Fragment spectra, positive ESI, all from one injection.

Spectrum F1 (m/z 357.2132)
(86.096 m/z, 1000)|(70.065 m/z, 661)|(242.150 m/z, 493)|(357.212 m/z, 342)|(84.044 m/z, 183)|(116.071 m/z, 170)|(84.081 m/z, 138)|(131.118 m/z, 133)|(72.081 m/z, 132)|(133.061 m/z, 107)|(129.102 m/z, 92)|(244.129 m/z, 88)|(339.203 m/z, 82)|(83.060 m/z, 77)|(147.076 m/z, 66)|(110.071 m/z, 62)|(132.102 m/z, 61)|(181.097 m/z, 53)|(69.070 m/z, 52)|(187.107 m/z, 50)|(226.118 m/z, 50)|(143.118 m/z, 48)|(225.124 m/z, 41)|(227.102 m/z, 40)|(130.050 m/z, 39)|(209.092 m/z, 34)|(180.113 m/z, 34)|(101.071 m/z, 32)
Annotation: Likely formula C16H28N4O5 ([M+H]+, ion C16H29N4O5+). Class: Carboxylic acids and derivatives. Retention time: 3.2 min.
Assigned peaks: m/z 357.212 C16H29N4O5+ (precursor); m/z 339.203 C16H27N4O4+ loss of H2O; m/z 244.129 C10H18N3O4+; m/z 242.150 C11H20N3O3+; m/z 227.102 C10H15N2O4+; m/z 226.118 C10H16N3O3+; m/z 225.124 C11H17N2O3+; m/z 187.107 C8H15N2O3+; m/z 181.097 C9H13N2O2+; m/z 147.076 C5H11N2O3+; m/z 143.118 C7H15N2O+; m/z 133.061 C4H9N2O3+; m/z 132.102 C6H14NO2+; m/z 131.118 C6H15N2O+; m/z 129.102 C6H13N2O+; m/z 116.071 C5H10NO2+; m/z 110.071 C5H8N3+; m/z 86.096 C5H12N+; m/z 84.081 C5H10N+; m/z 84.044 C4H6NO+; m/z 83.060 C4H7N2+; m/z 72.081 C4H10N+; m/z 70.065 C4H8N+; m/z 69.070 C5H9+
Chance of each structure for C16H28N4O5 [M+H]+: Ile-Gln-Pro, CCC(C)C(N)C(=O)NC(CCC(N)=O)C(=O)N1CCCC1C(=O)O, p=0.29; Leu-Gln-Pro, CC(C)CC(N)C(=O)NC(CCC(N)=O)C(=O)N1CCCC1C(=O)O, p=0.06; none of these, p=0.65

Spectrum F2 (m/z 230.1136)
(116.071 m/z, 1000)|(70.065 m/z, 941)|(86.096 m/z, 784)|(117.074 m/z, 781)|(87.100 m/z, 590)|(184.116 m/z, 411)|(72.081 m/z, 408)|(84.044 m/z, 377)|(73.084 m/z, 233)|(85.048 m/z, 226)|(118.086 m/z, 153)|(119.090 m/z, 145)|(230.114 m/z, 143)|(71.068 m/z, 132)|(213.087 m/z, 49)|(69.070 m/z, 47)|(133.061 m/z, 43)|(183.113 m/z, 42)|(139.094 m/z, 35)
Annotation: Composition C9H16N3O4+; not identified further. Possibly formed in the source. Retention time: 3.2 min.
Assigned peaks: m/z 230.114 C9H16N3O4+ (precursor); m/z 213.087 C9H13N2O4+ loss of NH3; m/z 133.061 C4H9N2O3+ loss of C5H7NO; m/z 118.086 C5H12NO2+; m/z 116.071 C5H10NO2+; m/z 86.096 C5H12N+; m/z 84.044 C4H6NO+; m/z 72.081 C4H10N+; m/z 70.065 C4H8N+; m/z 69.070 C5H9+

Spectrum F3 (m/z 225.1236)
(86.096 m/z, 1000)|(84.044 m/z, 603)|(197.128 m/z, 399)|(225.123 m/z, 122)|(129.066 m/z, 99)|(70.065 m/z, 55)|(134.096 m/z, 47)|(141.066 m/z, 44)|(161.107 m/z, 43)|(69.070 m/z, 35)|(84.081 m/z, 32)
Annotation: Composition C11H17N2O3+; not identified further. Class: Carboxylic acids and derivatives. Retention time: 3.2 min.
Assigned peaks: m/z 225.123 C11H17N2O3+ (precursor); m/z 197.128 C10H17N2O2+ loss of CO; m/z 161.107 C10H13N2+ loss of CH2O2 + H2O; m/z 141.066 C6H9N2O2+ loss of C5H8O; m/z 134.096 C9H12N+ loss of C2H5NO3; m/z 129.066 C5H9N2O2+ loss of C6H8O; m/z 86.096 C5H12N+; m/z 84.044 C4H6NO+; m/z 70.065 C4H8N+

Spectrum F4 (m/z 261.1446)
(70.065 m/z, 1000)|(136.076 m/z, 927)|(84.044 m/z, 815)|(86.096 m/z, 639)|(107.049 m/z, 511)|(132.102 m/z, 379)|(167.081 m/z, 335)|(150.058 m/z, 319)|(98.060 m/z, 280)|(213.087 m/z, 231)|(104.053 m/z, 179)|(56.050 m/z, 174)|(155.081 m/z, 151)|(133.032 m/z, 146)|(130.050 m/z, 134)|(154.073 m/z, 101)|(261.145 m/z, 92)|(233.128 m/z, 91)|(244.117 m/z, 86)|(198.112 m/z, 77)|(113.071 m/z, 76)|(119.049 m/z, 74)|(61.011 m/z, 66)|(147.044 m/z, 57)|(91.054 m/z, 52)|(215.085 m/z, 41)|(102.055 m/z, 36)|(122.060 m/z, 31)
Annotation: Composition C11H21N2O5+; not identified further. Class: Carboxylic acids and derivatives. Possibly formed in the source. Retention time: 3.2 min.
Assigned peaks: m/z 261.145 C11H21N2O5+ (precursor); m/z 244.117 C11H18NO5+ loss of NH3; m/z 213.087 C9H13N2O4+ loss of C2H8O; m/z 198.112 C10H16NO3+ loss of CH5NO2; m/z 167.081 C8H11N2O2+ loss of C3H10O3; m/z 155.081 C7H11N2O2+; m/z 154.073 C7H10N2O2+•; m/z 147.044 C9H7O2+; m/z 136.076 C8H10NO+; m/z 132.102 C6H14NO2+; m/z 130.050 C5H8NO3+; m/z 119.049 C8H7O+; m/z 113.071 C5H9N2O+; m/z 107.049 C7H7O+; m/z 98.060 C5H8NO+; m/z 91.054 C7H7+; m/z 86.096 C5H12N+; m/z 84.044 C4H6NO+; m/z 70.065 C4H8N+; m/z 56.050 C3H6N+

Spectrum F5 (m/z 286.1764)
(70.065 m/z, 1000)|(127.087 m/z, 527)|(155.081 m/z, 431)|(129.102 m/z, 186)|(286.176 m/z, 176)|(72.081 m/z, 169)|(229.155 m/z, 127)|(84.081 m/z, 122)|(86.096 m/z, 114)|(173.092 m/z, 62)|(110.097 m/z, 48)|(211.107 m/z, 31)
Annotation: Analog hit: diprotin A | CCC(C)C(N)C(=O)N1CCCC1C(=O)NC(C(=O)O)C(C)CC | [M+H]+ | delta -56.0626 | -C4H8. (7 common, 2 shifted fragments) That gives C13H23N3O4 ([M+H]+). Treat the relationship as a lead only. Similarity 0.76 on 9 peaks. Retention time: 3.2 min.
Assigned peaks: m/z 286.176 C13H24N3O4+ (precursor); m/z 229.155 C11H21N2O3+ loss of C2H3NO; m/z 173.092 C7H13N2O3+; m/z 155.081 C7H11N2O2+; m/z 129.102 C6H13N2O+; m/z 127.087 C6H11N2O+; m/z 86.096 C5H12N+; m/z 84.081 C5H10N+; m/z 72.081 C4H10N+; m/z 70.065 C4H8N+

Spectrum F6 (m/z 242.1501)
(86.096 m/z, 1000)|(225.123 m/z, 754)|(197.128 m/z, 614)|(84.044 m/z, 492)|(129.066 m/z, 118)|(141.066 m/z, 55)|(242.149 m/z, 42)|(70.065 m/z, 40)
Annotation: Composition C11H20N3O3+; not identified further. Class: Carboxylic acids and derivatives. Retention time: 3.2 min.
Assigned peaks: m/z 242.149 C11H20N3O3+ (precursor); m/z 225.123 C11H17N2O3+ loss of NH3; m/z 197.128 C10H17N2O2+ loss of CH3NO; m/z 141.066 C6H9N2O2+; m/z 129.066 C5H9N2O2+; m/z 86.096 C5H12N+; m/z 84.044 C4H6NO+

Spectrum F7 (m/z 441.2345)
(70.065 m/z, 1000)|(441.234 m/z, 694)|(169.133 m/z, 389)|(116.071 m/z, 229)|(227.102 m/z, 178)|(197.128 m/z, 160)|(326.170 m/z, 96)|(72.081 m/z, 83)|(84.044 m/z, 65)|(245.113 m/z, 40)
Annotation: Likely formula C20H32N4O7 ([M+H]+, ion C20H33N4O7+). Class: Polypeptides. Retention time: 3.2 min.
Assigned peaks: m/z 441.234 C20H33N4O7+ (precursor); m/z 326.170 C15H24N3O5+; m/z 245.113 C10H17N2O5+; m/z 227.102 C10H15N2O4+; m/z 197.128 C10H17N2O2+; m/z 169.133 C9H17N2O+; m/z 116.071 C5H10NO2+; m/z 84.044 C4H6NO+; m/z 72.081 C4H10N+; m/z 70.065 C4H8N+
Chance of each structure for C20H32N4O7 [M+H]+: CC(C)C(NC(=O)C1CCCN1)C(=O)NC(CCC(=O)O)C(=O)N1CCCC1C(=O)O (in silico), p=0.22; none of these, p=0.78

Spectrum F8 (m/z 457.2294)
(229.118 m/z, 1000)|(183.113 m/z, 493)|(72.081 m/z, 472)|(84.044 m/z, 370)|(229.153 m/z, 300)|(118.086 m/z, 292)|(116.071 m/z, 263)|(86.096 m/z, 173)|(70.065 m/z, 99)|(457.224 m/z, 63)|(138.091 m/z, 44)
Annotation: Composition C20H33N4O8+; not identified further. Retention time: 3.2 min.
Assigned peaks: m/z 457.224 C20H33N4O8+ (precursor); m/z 229.118 C10H17N2O4+; m/z 183.113 C9H15N2O2+; m/z 138.091 C8H12NO+; m/z 118.086 C5H12NO2+; m/z 116.071 C5H10NO2+; m/z 86.096 C5H12N+; m/z 84.044 C4H6NO+; m/z 72.081 C4H10N+; m/z 70.065 C4H8N+

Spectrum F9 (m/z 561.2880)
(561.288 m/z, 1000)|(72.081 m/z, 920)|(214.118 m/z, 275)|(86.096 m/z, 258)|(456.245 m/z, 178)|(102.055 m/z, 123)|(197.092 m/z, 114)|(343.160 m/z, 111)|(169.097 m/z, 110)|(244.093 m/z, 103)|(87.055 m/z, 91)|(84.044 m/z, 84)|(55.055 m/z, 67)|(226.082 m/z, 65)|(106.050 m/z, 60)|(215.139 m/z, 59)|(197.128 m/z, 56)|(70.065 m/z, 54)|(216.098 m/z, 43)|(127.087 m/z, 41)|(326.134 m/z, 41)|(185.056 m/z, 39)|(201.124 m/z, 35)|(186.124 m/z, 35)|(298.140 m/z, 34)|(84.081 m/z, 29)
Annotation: Likely formula C23H40N6O10 ([M+H]+, ion C23H41N6O10+). Class: Carboxylic acids and derivatives. Retention time: 3.2 min.
Assigned peaks: m/z 561.288 C23H41N6O10+ (precursor); m/z 456.245 C20H34N5O7+; m/z 326.134 C14H20N3O6+; m/z 244.093 C9H14N3O5+; m/z 226.082 C9H12N3O4+; m/z 216.098 C8H14N3O4+; m/z 215.139 C10H19N2O3+; m/z 214.118 C9H16N3O3+; m/z 197.128 C10H17N2O2+; m/z 197.092 C9H13N2O3+; m/z 185.056 C7H9N2O4+; m/z 169.097 C8H13N2O2+; m/z 127.087 C6H11N2O+; m/z 106.050 C3H8NO3+; m/z 102.055 C4H8NO2+; m/z 87.055 C3H7N2O+; m/z 86.096 C5H12N+; m/z 84.044 C4H6NO+; m/z 72.081 C4H10N+; m/z 70.065 C4H8N+; m/z 55.055 C4H7+

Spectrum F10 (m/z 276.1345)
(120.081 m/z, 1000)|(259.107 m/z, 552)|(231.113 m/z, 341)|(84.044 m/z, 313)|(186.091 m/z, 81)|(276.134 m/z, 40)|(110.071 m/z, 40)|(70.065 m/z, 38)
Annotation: Composition C14H18N3O3+; not identified further. Class: Carboxylic acids and derivatives. Retention time: 3.2 min.
Assigned peaks: m/z 276.134 C14H18N3O3+ (precursor); m/z 259.107 C14H15N2O3+ loss of NH3; m/z 231.113 C13H15N2O2+ loss of CH3NO; m/z 186.091 C12H12NO+ loss of C2H6N2O2; m/z 120.081 C8H10N+; m/z 84.044 C4H6NO+
Chance of each structure for C14H17N3O3 [M+H]+: Cyclo(S-Phe-S-Gln), NC(=O)CCC1NC(=O)C(Cc2ccccc2)NC1=O, p=0.30; none of these, p=0.70

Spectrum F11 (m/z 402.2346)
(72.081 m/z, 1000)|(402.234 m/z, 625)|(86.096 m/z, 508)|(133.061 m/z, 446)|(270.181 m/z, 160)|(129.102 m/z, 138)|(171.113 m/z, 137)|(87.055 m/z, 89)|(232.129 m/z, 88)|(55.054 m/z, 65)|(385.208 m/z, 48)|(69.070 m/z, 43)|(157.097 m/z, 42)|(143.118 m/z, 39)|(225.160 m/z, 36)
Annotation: Likely formula C17H31N5O6 ([M+H]+, ion C17H32N5O6+). Class: Polypeptides. Retention time: 3.2 min.
Assigned peaks: m/z 402.234 C17H32N5O6+ (precursor); m/z 385.208 C17H29N4O6+ loss of NH3; m/z 270.181 C13H24N3O3+; m/z 232.129 C9H18N3O4+; m/z 171.113 C8H15N2O2+; m/z 157.097 C7H13N2O2+; m/z 133.061 C4H9N2O3+; m/z 129.102 C6H13N2O+; m/z 87.055 C3H7N2O+; m/z 86.096 C5H12N+; m/z 72.081 C4H10N+; m/z 69.070 C5H9+; m/z 55.054 C4H7+
Chance of each structure for C17H31N5O6 [M+H]+: CCC(C)C(N)C(=O)NCC(=O)NC(C(=O)NC(CC(N)=O)C(=O)O)C(C)C (in silico), p=0.10; CC(C)CC(N)C(=O)NCC(=O)NC(C(=O)NC(CC(N)=O)C(=O)O)C(C)C (in silico), p=0.06; none of these, p=0.84

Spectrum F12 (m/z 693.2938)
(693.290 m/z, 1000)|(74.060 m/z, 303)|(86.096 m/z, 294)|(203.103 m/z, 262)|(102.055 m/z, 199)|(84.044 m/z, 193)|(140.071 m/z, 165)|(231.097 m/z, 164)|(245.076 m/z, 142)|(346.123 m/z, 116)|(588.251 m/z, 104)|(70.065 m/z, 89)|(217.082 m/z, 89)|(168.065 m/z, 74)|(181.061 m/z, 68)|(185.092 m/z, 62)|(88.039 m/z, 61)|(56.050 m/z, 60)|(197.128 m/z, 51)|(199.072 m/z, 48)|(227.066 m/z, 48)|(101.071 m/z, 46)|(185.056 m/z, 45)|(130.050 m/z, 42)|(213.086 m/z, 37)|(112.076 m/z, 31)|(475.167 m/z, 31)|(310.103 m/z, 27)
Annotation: Likely formula C27H44N6O15 ([M+H]+, ion C27H45N6O15+). Class: Carboxylic acids and derivatives. Retention time: 3.2 min.
Assigned peaks: m/z 693.290 C27H45N6O15+ (precursor); m/z 588.251 C24H38N5O12+; m/z 310.103 C13H16N3O6+; m/z 245.076 C9H13N2O6+; m/z 231.097 C9H15N2O5+; m/z 227.066 C9H11N2O5+; m/z 217.082 C8H13N2O5+; m/z 213.086 C9H13N2O4+; m/z 203.103 C8H15N2O4+; m/z 197.128 C10H17N2O2+; m/z 185.092 C8H13N2O3+; m/z 185.056 C7H9N2O4+; m/z 181.061 C8H9N2O3+; m/z 168.065 C8H10NO3+; m/z 140.071 C7H10NO2+; m/z 130.050 C5H8NO3+; m/z 112.076 C6H10NO+; m/z 102.055 C4H8NO2+; m/z 101.071 C4H9N2O+; m/z 88.039 C3H6NO2+; m/z 86.096 C5H12N+; m/z 84.044 C4H6NO+; m/z 74.060 C3H8NO+; m/z 70.065 C4H8N+; m/z 56.050 C3H6N+

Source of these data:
Organism: Pseudomonas aeruginosa
Acquired on: Q Exactive
Medium: Lysogeny Broth (LB)
Material: culture
Health: cystic fibrosis clinical isolate
Strain: isolate VVP8
Extract: methanol
Dataset: P aeruginosa specialized metabolome
